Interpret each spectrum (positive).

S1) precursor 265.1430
{265.143, 1000} = C15H21O4+ precursor;{193.086, 575} = C11H13O3+ (loss of C4H8O);{111.044, 406} = C6H7O2+;{195.091, 370};{175.075, 360} = C11H11O2+ (loss of C4H10O2);{147.080, 251} = C10H11O+;{159.117, 202} = C12H15+;{159.080, 195} = C11H11O+;{187.112, 187} = C13H15O+ (loss of C2H6O3);{95.050, 173} = C6H7O+;{105.070, 168} = C8H9+;{119.086, 166} = C9H11+;{145.101, 165} = C11H13+;{189.091, 149} = C12H13O2+ (loss of C3H8O2);{247.132, 141} = C15H19O3+ (loss of H2O);{131.086, 119} = C10H11+;{133.065, 109} = C9H9O+;{211.111, 108} = C15H15O+ (loss of 3 H2O)
ID: The ion is C15H21O4+. It comes off at 2.1 min.

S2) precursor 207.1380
{207.138, 1000} = C13H19O2+ precursor;{149.096, 891} = C10H13O+ (loss of C3H6O);{85.029, 805} = C4H5O2+;{123.117, 684} = C9H15+ (loss of C4H4O2);{194.057, 562};{123.081, 396} = C8H11O+ (loss of C5H8O);{178.062, 347};{147.117, 338} = C11H15+ (loss of C2H4O2);{119.086, 272} = C9H11+ (loss of C4H8O2);{105.070, 270} = C8H9+;{109.065, 266} = C7H9O+ (loss of C6H10O);{151.075, 264} = C9H11O2+ (loss of C4H8);{107.086, 259} = C8H11+;{121.101, 240};{145.101, 239} = C11H13+ (loss of C2H6O2);{189.127, 210} = C13H17O+ (loss of H2O);{147.080, 208} = C10H11O+ (loss of C3H8O);{109.101, 196} = C8H13+ (loss of C5H6O2)
ID: The ion is C13H19O2+. It comes off at 1.9 min.

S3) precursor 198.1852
{198.185, 1000} = C12H24NO+ precursor;{98.097, 175} = C6H12N+;{116.107, 101} = C6H14NO+ (loss of C6H10);{181.086, 96};{95.050, 82} = C6H7O+;{180.174, 59} = C12H22N+ (loss of H2O);{140.047, 54};{83.086, 40} = C6H11+;{163.075, 38};{135.080, 36};{99.044, 30};{81.070, 25} = C6H9+;{93.070, 22} = C7H9+;{153.091, 21};{139.075, 20};{111.081, 17} = C7H11O+ (loss of C5H13N);{97.065, 15} = C6H9O+;{155.070, 14}
ID: C12H24NO+; most likely C12H23NO as [M+H]+. No structure assigned. It comes off at 1.9 min.

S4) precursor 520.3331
{89.060, 1000} = C4H9O2+ (piece *CCOCCO);{133.086, 735} = C6H13O3+ (piece *CCOCCOCCO);{177.112, 221} = C8H17O4+ (piece *CCOCCOCCOCCO);{503.306, 106} = C22H47O12+ (loss of NH3);{87.045, 92} = C4H7O2+;{325.143, 80};{211.096, 67};{134.089, 57};{90.064, 47};{504.310, 34};{221.138, 34} = C10H21O5+ (piece *CCOCCOCCOCCOCCO);{131.070, 29} = C6H11O3+;{307.132, 29};{297.148, 22};{175.097, 22} = C8H15O4+;{283.175, 22};{447.345, 21};{178.115, 21}
ID: Putatively undecaethylene glycol (C22H46O12, [M+NH4]+): O(CCOCCO)CCOCCOCCOCCOCCOCCOCCOCCOCCO. Belongs to Organooxygen compounds. It comes off at 2.3 min.

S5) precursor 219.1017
{219.101, 1000} = C13H15O3+ precursor;{189.091, 834} = C12H13O2+ (loss of CH2O);{201.091, 407} = C13H13O2+ (loss of H2O);{174.068, 299} = C11H10O2+•;{159.080, 260} = C11H11O+ (loss of C2H4O2);{131.086, 219} = C10H11+ (loss of C3H4O3);{174.055, 218};{190.094, 139};{157.065, 126} = C11H9O+ (loss of C2H6O2);{129.070, 116} = C10H9+ (loss of C3H6O3);{175.075, 113} = C11H11O2+ (loss of C2H4O);{141.070, 106} = C11H9+ (loss of C2H6O3);{132.044, 103};{169.065, 101} = C12H9O+ (loss of CH6O2);{161.096, 92} = C11H13O+ (loss of C2H2O2);{186.068, 91} = C12H10O2+•;{191.107, 74} = C12H15O2+ (loss of CO);{146.060, 71}
ID: The ion is C13H15O3+. May be an in-source fragment. It comes off at 2.3 min.

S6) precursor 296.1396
{296.139, 1000} = C17H18N3O2+ precursor;{212.118, 485} = C13H14N3+ (loss of C4H4O2);{278.129, 144} = C17H16N3O+ (loss of H2O);{119.061, 76} = C7H7N2+;{87.045, 71} = C4H7O2+;{94.066, 59} = C6H8N+;{89.060, 58};{195.095, 47};{250.134, 46} = C16H16N3+ (loss of CH2O2);{133.065, 35} = C9H9O+;{103.039, 35};{99.045, 34} = C5H7O2+;{279.137, 32};{109.066, 30};{133.086, 30};{134.060, 29} = C8H8NO+;{103.077, 25};{95.050, 25} = C6H7O+
ID: C17H18N3O2+; most likely C17H17N3O2 as [M+H]+. No structure assigned. It comes off at 2.0 min.

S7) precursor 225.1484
{99.044, 1000} = C5H7O2+;{207.138, 880} = C13H19O2+ (loss of H2O);{123.081, 818} = C8H11O+;{149.096, 670} = C10H13O+ (loss of C3H8O2);{100.112, 521};{107.086, 408} = C8H11+;{109.066, 321};{151.112, 317} = C10H15O+ (loss of C3H6O2);{114.092, 299};{119.086, 284} = C9H11+;{135.080, 275} = C9H11O+ (loss of C4H10O2);{189.127, 271} = C13H17O+ (loss of 2 H2O);{121.101, 269};{95.050, 268} = C6H7O+;{93.070, 256} = C7H9+;{95.086, 253} = C7H11+;{133.101, 251} = C10H13+ (loss of C3H8O3);{109.101, 247} = C8H13+
ID: C13H21O3+; most likely C13H20O3 as [M+H]+. No structure assigned. It comes off at 2.3 min.

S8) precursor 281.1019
{263.091, 1000} = C14H15O5+ (loss of H2O);{81.034, 790} = C5H5O+;{221.081, 577} = C12H13O4+ (loss of C2H4O2);{281.106, 265};{235.096, 245} = C13H15O4+ (loss of CH2O2);{204.078, 239} = C12H12O3+•;{191.070, 224} = C11H11O3+ (loss of C3H6O3);{209.081, 201} = C11H13O4+ (loss of C3H4O2);{220.073, 197} = C12H12O4+•;{264.095, 173};{219.065, 162} = C12H11O4+ (loss of C2H6O2);{234.088, 151} = C13H14O4+•;{192.077, 129} = C11H12O3+•;{223.096, 129} = C12H15O4+ (loss of C2H2O2);{181.086, 110} = C10H13O3+;{99.044, 108} = C5H7O2+;{205.050, 107} = C11H9O4+ (loss of C3H8O2);{206.057, 106} = C11H10O4+•
ID: The ion is C14H17O6+. It comes off at 1.9 min.

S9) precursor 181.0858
{163.075, 1000} = C10H11O2+ (loss of H2O);{181.086, 756} = C10H13O3+ precursor;{95.050, 678} = C6H7O+ (loss of C4H6O2);{135.080, 640} = C9H11O+ (loss of CH2O2);{99.044, 483} = C5H7O2+ (loss of C5H6O);{123.081, 454} = C8H11O+ (loss of C2H2O2);{113.964, 415};{93.070, 343} = C7H9+ (loss of C3H4O3);{134.060, 330};{97.065, 291} = C6H9O+ (loss of C4H4O2);{165.091, 282};{123.044, 258} = C7H7O2+ (loss of C3H6O);{125.060, 240} = C7H9O2+ (loss of C3H4O);{107.086, 223} = C8H11+ (loss of C2H2O3);{95.086, 214} = C7H11+ (loss of C3H2O3);{131.974, 202};{121.065, 198} = C8H9O+ (loss of C2H4O2);{137.096, 192} = C9H13O+ (loss of CO2)
ID: The ion is C10H13O3+. It comes off at 1.9 min.

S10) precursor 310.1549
{310.154, 1000} = C18H20N3O2+ precursor;{212.118, 349} = C13H14N3+ (loss of C5H6O2);{211.075, 214} = C14H11O2+ (loss of C4H9N3);{292.144, 171} = C18H18N3O+ (loss of H2O);{99.044, 88} = C5H7O2+;{195.094, 78};{134.060, 77} = C8H8NO+;{119.062, 76};{213.121, 59};{123.081, 57} = C8H11O+;{125.096, 52} = C8H13O+;{95.049, 52} = C6H7O+;{109.065, 51} = C7H9O+;{293.147, 46};{253.085, 45} = C14H11N3O2+•;{94.065, 44} = C6H8N+;{107.086, 42} = C8H11+;{189.128, 41} = C13H17O+
ID: C18H20N3O2+; most likely C18H19N3O2 as [M+H]+. No structure assigned. It comes off at 2.2 min.

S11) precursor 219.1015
{219.101, 1000} = C13H15O3+ precursor;{189.091, 851} = C12H13O2+ (loss of CH2O);{174.067, 340} = C11H10O2+•;{201.091, 339} = C13H13O2+ (loss of H2O);{159.080, 234} = C11H11O+ (loss of C2H4O2);{131.086, 192} = C10H11+ (loss of C3H4O3);{190.094, 137};{141.070, 133} = C11H9+ (loss of C2H6O3);{157.065, 126} = C11H9O+ (loss of C2H6O2);{175.074, 103};{129.070, 102} = C10H9+ (loss of C3H6O3);{169.065, 96} = C12H9O+ (loss of CH6O2);{186.067, 85};{191.107, 79} = C12H15O2+ (loss of CO);{202.094, 60};{158.073, 58};{170.072, 41};{160.084, 34}
ID: The ion is C13H15O3+. May be an in-source fragment. It comes off at 2.4 min.

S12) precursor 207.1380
{149.096, 1000} = C10H13O+ (loss of C3H6O);{95.086, 994} = C7H11+;{207.138, 560} = C13H19O2+ precursor;{123.081, 549} = C8H11O+ (loss of C5H8O);{189.127, 246} = C13H17O+ (loss of H2O);{119.086, 231} = C9H11+ (loss of C4H8O2);{107.086, 215} = C8H11+;{161.132, 205} = C12H17+ (loss of CH2O2);{147.117, 179} = C11H15+ (loss of C2H4O2);{121.101, 152};{165.127, 148} = C11H17O+ (loss of C2H2O);{85.065, 127} = C5H9O+;{150.099, 122};{105.070, 110} = C8H9+;{109.065, 99} = C7H9O+ (loss of C6H10O);{96.089, 96};{93.070, 95} = C7H9+;{147.080, 90} = C10H11O+ (loss of C3H8O)
ID: The ion is C13H19O2+. It comes off at 2.0 min.

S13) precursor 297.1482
{211.075, 1000} = C14H11O2+ (loss of C5H10O);{279.138, 690} = C19H19O2+ (loss of H2O);{225.091, 409} = C15H13O2+ (loss of C4H8O);{237.091, 358} = C16H13O2+ (loss of C3H8O);{131.049, 284} = C9H7O+;{212.079, 185};{241.086, 179} = C15H13O3+ (loss of C4H8);{107.049, 178} = C7H7O+;{280.141, 178};{199.075, 160} = C13H11O2+ (loss of C6H10O);{132.058, 127} = C9H8O+•;{161.096, 111} = C11H13O+;{133.065, 100} = C9H9O+;{238.094, 82};{223.075, 81} = C15H11O2+ (loss of C4H10O);{226.094, 71};{99.044, 65} = C5H7O2+;{117.070, 59} = C9H9+
ID: The ion is C19H21O3+. It comes off at 2.4 min.

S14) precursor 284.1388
{284.139, 1000} = C16H18N3O2+ precursor;{212.118, 440} = C13H14N3+ (loss of C3H4O2);{148.076, 340} = C9H10NO+;{195.092, 198} = C13H11N2+ (loss of C3H7NO2);{119.061, 125} = C7H7N2+;{213.122, 81};{94.066, 78} = C6H8N+;{149.079, 42};{99.044, 42} = C5H7O2+;{279.021, 37};{196.095, 31};{95.050, 29} = C6H7O+;{266.126, 26};{89.060, 19};{123.081, 19} = C8H11O+;{133.086, 17};{97.065, 16};{120.081, 16}
ID: Tentative composition C16H18N3O2+. It comes off at 1.9 min.

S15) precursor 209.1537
{99.044, 1000} = C5H7O2+;{123.081, 819} = C8H11O+ (loss of C5H10O);{153.091, 701} = C9H13O2+ (loss of C4H8);{133.101, 615} = C10H13+ (loss of C3H8O2);{151.112, 611} = C10H15O+ (loss of C3H6O);{125.096, 600} = C8H13O+ (loss of C5H8O);{93.070, 398} = C7H9+;{209.153, 326} = C13H21O2+ precursor;{99.081, 313} = C6H11O+;{109.065, 287} = C7H9O+;{107.086, 278} = C8H11+;{135.080, 268} = C9H11O+ (loss of C4H10O);{83.050, 256} = C5H7O+;{149.060, 255};{111.081, 254} = C7H11O+ (loss of C6H10O);{173.132, 240} = C13H17+ (loss of 2 H2O);{128.053, 236};{109.101, 233} = C8H13+
ID: The ion is C13H21O2+. It comes off at 2.3 min.

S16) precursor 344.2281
{89.060, 1000} = C4H9O2+ (piece *CCOCCO);{133.086, 703} = C6H13O3+ (piece *CCOCCOCCO);{327.201, 370} = C14H31O8+ (loss of NH3);{177.112, 179} = C8H17O4+ (piece *CCOCCOCCOCCO);{193.049, 100};{116.144, 86};{328.205, 82};{123.044, 59} = C7H7O2+;{134.089, 56};{90.063, 46};{165.055, 45} = C9H9O3+;{283.175, 40};{239.148, 33};{87.045, 28};{107.049, 24};{221.138, 22};{182.053, 21};{178.115, 21}
ID: C14H30O8, seen as [M+NH4]+; assigned to heptaethylene glycol, OCCOCCOCCOCCOCCOCCOCCO. Likely class: Organooxygen compounds. It comes off at 1.8 min.
Ranked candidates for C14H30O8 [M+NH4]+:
- heptaethylene glycol, OCCOCCOCCOCCOCCOCCOCCO, p=0.94
- other, p=0.06

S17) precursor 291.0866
{139.039, 1000} = C7H7O3+;{123.044, 497} = C7H7O2+;{147.044, 189} = C9H7O2+;{165.055, 168} = C9H9O3+;{207.065, 102} = C11H11O4+ (loss of C4H4O2);{140.042, 94};{291.091, 63};{99.044, 55};{275.106, 55};{161.060, 52} = C10H9O2+;{95.050, 48} = C6H7O+;{124.047, 41};{251.110, 41};{109.065, 37};{179.070, 36} = C10H11O3+;{151.041, 28};{123.082, 26};{119.051, 26}
ID: Putatively epicatechin (C15H14O6, [M+H]+): Oc1cc(O)c2c(c1)OC(c1ccc(O)c(O)c1)C(O)C2 The spectrum does not separate it from 3`,4,4`,5,7-Pentahydroxyflavan (Oc1cc(O)c2c(c1)OC(c1ccc(O)c(O)c1)CC2O). It comes off at 2.0 min.

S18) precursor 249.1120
{249.112, 1000} = C14H17O4+ precursor;{159.080, 214} = C11H11O+ (loss of C3H6O3);{187.075, 187} = C12H11O2+ (loss of C2H6O2);{204.078, 104} = C12H12O3+•;{131.086, 101} = C10H11+;{189.091, 98} = C12H13O2+ (loss of C2H4O2);{231.101, 77} = C14H15O3+ (loss of H2O);{161.096, 65} = C11H13O+ (loss of C3H4O3);{129.070, 65} = C10H9+;{157.065, 51} = C11H9O+ (loss of C3H8O3);{171.080, 46} = C12H11O+ (loss of C2H6O3);{221.117, 40} = C13H17O3+ (loss of CO);{216.078, 35} = C13H12O3+•;{219.101, 34} = C13H15O3+ (loss of CH2O);{188.079, 32};{199.075, 30} = C13H11O2+ (loss of CH6O2);{160.084, 29};{145.065, 26} = C10H9O+
ID: The ion is C14H17O4+. May be an in-source fragment. It comes off at 2.3 min.

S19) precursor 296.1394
{296.139, 1000} = C17H18N3O2+ precursor;{212.118, 245} = C13H14N3+ (loss of C4H4O2);{278.128, 116} = C17H16N3O+ (loss of H2O);{119.062, 60};{250.138, 54};{195.095, 39};{279.133, 36};{266.133, 36};{87.045, 35} = C4H7O2+;{99.044, 34} = C5H7O2+;{95.051, 33};{134.061, 31};{94.066, 28} = C6H8N+;{160.078, 28};{89.061, 26};{103.040, 26};{133.066, 23};{109.066, 21}
ID: C17H18N3O2+; most likely C17H17N3O2 as [M+H]+. No structure assigned. It comes off at 1.9 min.

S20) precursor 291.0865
{139.039, 1000} = C7H7O3+;{123.044, 521} = C7H7O2+;{165.055, 174} = C9H9O3+;{147.044, 171} = C9H7O2+;{207.065, 103} = C11H11O4+ (loss of C4H4O2);{140.042, 89};{291.085, 58} = C15H15O6+ precursor;{124.048, 51};{161.060, 46} = C10H9O2+;{151.039, 33} = C8H7O3+;{179.070, 33} = C10H11O3+;{95.050, 29} = C6H7O+;{119.049, 25} = C8H7O+;{99.044, 22};{273.076, 21};{166.058, 20}
ID: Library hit: epicatechin; C15H14O6; [M+H]+; OC1Cc2c(O)cc(O)cc2OC1c1ccc(O)c(O)c1. Could also be 3`,4,4`,5,7-Pentahydroxyflavan (Oc1cc(O)c2c(c1)OC(c1ccc(O)c(O)c1)CC2O). It comes off at 2.1 min.

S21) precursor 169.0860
{95.086, 1000} = C7H11+ (loss of C2H2O3);{123.080, 979} = C8H11O+ (loss of CH2O2);{99.008, 641} = C4H3O3+ (loss of C5H10);{81.070, 604} = C6H9+ (loss of C3H4O3);{111.081, 507} = C7H11O+ (loss of C2H2O2);{109.065, 434} = C7H9O+ (loss of C2H4O2);{79.055, 390} = C6H7+ (loss of C3H6O3);{107.086, 338} = C8H11+ (loss of CH2O3);{111.044, 328} = C6H7O2+ (loss of C3H6O);{125.096, 317} = C8H13O+ (loss of CO2);{141.054, 302} = C7H9O3+ (loss of C2H4);{93.070, 264} = C7H9+ (loss of C2H4O3);{151.075, 254} = C9H11O2+ (loss of H2O);{105.070, 243} = C8H9+ (loss of CH2O2 + H2O);{169.086, 228} = C9H13O3+ precursor;{125.060, 197} = C7H9O2+ (loss of C2H4O);{83.086, 179} = C6H11+ (loss of C3H2O3);{95.050, 161} = C6H7O+ (loss of C3H6O2)
ID: The ion is C9H13O3+. It comes off at 2.1 min.

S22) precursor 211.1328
{99.044, 1000} = C5H7O2+;{95.050, 356} = C6H7O+;{169.122, 273} = C10H17O2+ (loss of C2H2O);{109.065, 240} = C7H9O+;{153.091, 177} = C9H13O2+ (loss of C3H6O);{135.080, 173} = C9H11O+ (loss of C3H8O2);{151.112, 120} = C10H15O+ (loss of C2H4O2);{133.101, 89} = C10H13+ (loss of C2H6O3);{93.070, 81} = C7H9+;{100.048, 65};{211.133, 65} = C12H19O3+ precursor;{149.060, 51} = C9H9O2+ (loss of C3H10O);{95.086, 51} = C7H11+;{193.122, 47} = C12H17O2+ (loss of H2O);{107.086, 45} = C8H11+;{175.112, 43} = C12H15O+ (loss of 2 H2O);{158.996, 40};{111.081, 40}
ID: The ion is C12H19O3+. It comes off at 2.0 min.

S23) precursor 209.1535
{123.081, 1000} = C8H11O+ (loss of C5H10O);{151.112, 821} = C10H15O+ (loss of C3H6O);{99.044, 612} = C5H7O2+;{133.101, 562} = C10H13+ (loss of C3H8O2);{99.081, 457} = C6H11O+;{93.070, 417} = C7H9+;{153.091, 378} = C9H13O2+ (loss of C4H8);{125.096, 360} = C8H13O+ (loss of C5H8O);{209.153, 310} = C13H21O2+ precursor;{107.086, 302} = C8H11+;{109.101, 273} = C8H13+;{109.065, 258} = C7H9O+;{149.060, 245};{119.086, 232} = C9H11+ (loss of C4H10O2);{173.132, 231} = C13H17+ (loss of 2 H2O);{135.080, 223} = C9H11O+ (loss of C4H10O);{105.070, 221} = C8H9+;{81.070, 218} = C6H9+
ID: The ion is C13H21O2+. It comes off at 2.4 min.

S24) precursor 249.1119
{249.112, 1000} = C14H17O4+ precursor;{159.080, 235} = C11H11O+ (loss of C3H6O3);{187.075, 187} = C12H11O2+ (loss of C2H6O2);{175.063, 187};{131.085, 127} = C10H11+;{189.091, 116} = C12H13O2+ (loss of C2H4O2);{107.049, 102} = C7H7O+;{204.081, 93};{186.055, 90};{161.096, 79} = C11H13O+ (loss of C3H4O3);{231.102, 78} = C14H15O3+ (loss of H2O);{129.070, 71} = C10H9+;{184.057, 69};{174.057, 60};{193.065, 58};{157.067, 57};{171.080, 54} = C12H11O+ (loss of C2H6O3);{176.070, 49}
ID: The ion is C14H17O4+. It comes off at 2.3 min.

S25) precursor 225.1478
{123.117, 1000} = C9H15+;{85.029, 912} = C4H5O2+;{100.112, 406};{207.138, 357} = C13H19O2+ (loss of H2O);{149.096, 220} = C10H13O+ (loss of C3H8O2);{123.081, 216} = C8H11O+;{167.070, 210} = C9H11O3+ (loss of C4H10);{109.101, 166} = C8H13+;{121.101, 161};{81.070, 140} = C6H9+;{124.120, 126};{99.044, 122} = C5H7O2+;{209.167, 121};{95.086, 119} = C7H11+;{111.081, 115} = C7H11O+;{107.086, 114} = C8H11+;{109.065, 110} = C7H9O+;{181.049, 108}
ID: C13H21O3+; most likely C13H20O3 as [M+H]+. No structure assigned. It comes off at 1.9 min.

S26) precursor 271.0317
{156.011, 1000} = C6H6NO2S+;{108.045, 323} = C6H6NO+;{92.050, 159} = C6H6N+;{271.032, 107} = C9H11N4O2S2+ precursor;{157.015, 79};{110.060, 45};{158.007, 39};{99.044, 35};{116.029, 29};{109.066, 28};{109.048, 28};{95.050, 26};{137.060, 25};{123.044, 25};{81.071, 23};{95.086, 20};{219.102, 20}
ID: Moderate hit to sulfamethizole, Cc1nnc(NS(=O)(=O)c2ccc(N)cc2)s1; C9H10N4O2S2 as [M+H]+. The formula is firmer than the structure. It comes off at 2.1 min.

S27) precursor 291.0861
{139.039, 1000} = C7H7O3+;{123.044, 493} = C7H7O2+;{147.044, 181} = C9H7O2+;{165.055, 170} = C9H9O3+;{207.065, 93} = C11H11O4+ (loss of C4H4O2);{140.042, 91};{291.086, 64} = C15H15O6+ precursor;{124.048, 47};{161.060, 44} = C10H9O2+;{179.070, 29} = C10H11O3+;{151.039, 25} = C8H7O3+;{95.050, 21} = C6H7O+;{169.049, 21} = C8H9O4+;{119.049, 21} = C8H7O+
ID: epicatechin, C15H14O6, [M+H]+, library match (level 2). SMILES Oc1cc(O)c2c(c1)OC(c1ccc(O)c(O)c1)C(O)C2 Ambiguous: 3`,4,4`,5,7-Pentahydroxyflavan (Oc1cc(O)c2c(c1)OC(c1ccc(O)c(O)c1)CC2O) fits too. (Phenylpropanoids and polyketides / Flavonoids). It comes off at 1.8 min.

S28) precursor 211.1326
{99.044, 1000} = C5H7O2+;{95.050, 323} = C6H7O+;{169.122, 289} = C10H17O2+ (loss of C2H2O);{135.080, 253} = C9H11O+ (loss of C3H8O2);{109.065, 237} = C7H9O+;{167.070, 163} = C9H11O3+ (loss of C3H8);{153.091, 157} = C9H13O2+ (loss of C3H6O);{151.112, 128} = C10H15O+ (loss of C2H4O2);{133.101, 98} = C10H13+ (loss of C2H6O3);{130.123, 90};{93.070, 87} = C7H9+;{149.060, 81} = C9H9O2+ (loss of C3H10O);{100.048, 65};{211.132, 63} = C12H19O3+ precursor;{95.086, 59} = C7H11+;{163.075, 53} = C10H11O2+ (loss of C2H8O);{107.049, 53} = C7H7O+;{107.086, 50} = C8H11+
ID: The ion is C12H19O3+. It comes off at 1.9 min.

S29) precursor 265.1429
{265.143, 1000} = C15H21O4+ precursor;{193.086, 435} = C11H13O3+ (loss of C4H8O);{111.044, 346} = C6H7O2+;{175.075, 282} = C11H11O2+ (loss of C4H10O2);{147.080, 186} = C10H11O+;{159.080, 160} = C11H11O+;{145.101, 157} = C11H13+;{187.112, 154} = C13H15O+ (loss of C2H6O3);{95.050, 153} = C6H7O+;{159.117, 143} = C12H15+;{119.086, 136} = C9H11+;{247.132, 136} = C15H19O3+ (loss of H2O);{105.070, 135} = C8H9+;{189.091, 134} = C12H13O2+ (loss of C3H8O2);{249.147, 113};{99.044, 106} = C5H7O2+;{133.065, 101} = C9H9O+;{131.086, 96} = C10H11+
ID: The ion is C15H21O4+. It comes off at 2.2 min.

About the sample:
Organism listed for the study: Bike
Mass spectrometer: Q Exactive
Study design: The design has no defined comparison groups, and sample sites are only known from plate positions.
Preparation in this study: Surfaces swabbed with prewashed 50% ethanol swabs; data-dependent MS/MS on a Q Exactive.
Setting: bike and helmet surfaces
Material: swab of bike, helmet or lock surface
Extract: 50% ethanol swab
Data set: Wide MS Course Human Habitat Group 1
